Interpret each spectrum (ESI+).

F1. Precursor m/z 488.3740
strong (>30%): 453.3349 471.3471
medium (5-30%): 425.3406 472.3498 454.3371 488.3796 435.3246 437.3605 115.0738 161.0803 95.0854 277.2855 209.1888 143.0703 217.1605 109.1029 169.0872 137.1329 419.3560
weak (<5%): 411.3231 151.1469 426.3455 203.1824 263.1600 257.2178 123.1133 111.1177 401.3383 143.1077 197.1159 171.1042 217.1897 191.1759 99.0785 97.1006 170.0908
C30H50NO4+; most likely C30H46O4 as [M+NH4]+. No structure assigned. Observed at 694 s.
Assigned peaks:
471.3471 C30H47O4+ loss of NH3
453.3349 C30H45O3+ loss of H2O + NH3
435.3246 C30H43O2+ loss of 2 H2O + NH3
425.3406 C29H45O2+ loss of CH5NO2
411.3231 C28H43O2+ loss of C2H7NO2
277.2855 C20H37+
217.1605 C15H21O+
209.1888 C14H25O+
169.0872 C9H13O3+
161.0803 C7H13O4+
151.1469 C11H19+
143.0703 C7H11O3+
137.1329 C10H17+
115.0738 C6H11O2+
109.1029 C8H13+
95.0854 C7H11+
Chance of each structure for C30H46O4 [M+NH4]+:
Gypsogenin, CC1(C)CCC2(C(=O)O)CCC3(C)C(=CCC4C5(C)CCC(O)C(C)(C=O)C5CCC43C)C2C1: 0.12
CC1C(=O)CCC2C3(C)CCC4(C)C5CC(C)(C(=O)O)CCC5(C)CCC4(C)C3CCC12C=O: 0.04
Nigranoic acid, C=C(C)C1CCC2C3(C)CCC(C(C)CCC=C(C)C(=O)O)C3(C)CCC23CC13CCC(=O)O: 0.03
other: 0.81

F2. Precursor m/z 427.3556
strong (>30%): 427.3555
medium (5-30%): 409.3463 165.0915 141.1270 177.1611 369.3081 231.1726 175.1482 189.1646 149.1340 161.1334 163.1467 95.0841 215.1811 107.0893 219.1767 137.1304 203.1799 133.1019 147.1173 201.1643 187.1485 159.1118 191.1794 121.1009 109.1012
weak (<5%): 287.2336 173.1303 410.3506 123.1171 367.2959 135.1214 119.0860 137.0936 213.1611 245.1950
Ion formula probably C29H47O2+. Observed at 695 s.
Assigned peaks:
427.3555 precursor
409.3463 C29H45O+ loss of H2O
367.2959 C26H39O+ loss of C3H8O
287.2336 C20H31O+
231.1726 C16H23O+
215.1811 C16H23+
213.1611 C16H21+
203.1799 C15H23+
201.1643 C15H21+
191.1794 C14H23+
189.1646 C14H21+
187.1485 C14H19+
175.1482 C13H19+
173.1303 C13H17+
165.0915 C10H13O2+
163.1467 C12H19+
147.1173 C11H15+
141.1270 C9H17O+
137.1304 C10H17+
123.1171 C9H15+
119.0860 C9H11+
109.1012 C8H13+
95.0841 C7H11+

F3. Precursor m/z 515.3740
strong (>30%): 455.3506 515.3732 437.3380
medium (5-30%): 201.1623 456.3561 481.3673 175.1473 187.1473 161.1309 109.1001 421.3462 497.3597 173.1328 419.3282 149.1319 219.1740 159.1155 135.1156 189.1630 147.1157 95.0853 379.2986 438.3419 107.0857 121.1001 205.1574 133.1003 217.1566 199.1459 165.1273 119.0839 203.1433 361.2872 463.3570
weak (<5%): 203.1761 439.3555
Composition C32H51O5+; not identified further. Observed at 697 s.
Assigned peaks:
515.3732 precursor
497.3597 C32H49O4+ loss of H2O
455.3506 C30H47O3+ loss of C2H4O2
439.3555 C30H47O2+ loss of C2H4O3
437.3380 C30H45O2+ loss of C2H6O3
421.3462 C30H45O+ loss of C2H6O4
419.3282 C30H43O+ loss of C2H8O4
379.2986 C27H39O+
219.1740 C15H23O+
217.1566 C15H21O+
205.1574 C14H21O+
203.1433 C14H19O+
201.1623 C15H21+
199.1459 C15H19+
189.1630 C14H21+
187.1473 C14H19+
175.1473 C13H19+
173.1328 C13H17+
165.1273 C11H17O+
159.1155 C12H15+
147.1157 C11H15+
135.1156 C10H15+
119.0839 C9H11+
109.1001 C8H13+
107.0857 C8H11+
95.0853 C7H11+

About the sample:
Species: Euphorbia milii
Instrument: Maxis II q-TOF
Study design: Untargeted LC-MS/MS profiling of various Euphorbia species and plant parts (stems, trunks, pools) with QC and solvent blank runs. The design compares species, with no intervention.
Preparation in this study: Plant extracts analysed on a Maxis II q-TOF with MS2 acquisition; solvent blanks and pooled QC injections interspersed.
Dataset: Various plant parts
Accession: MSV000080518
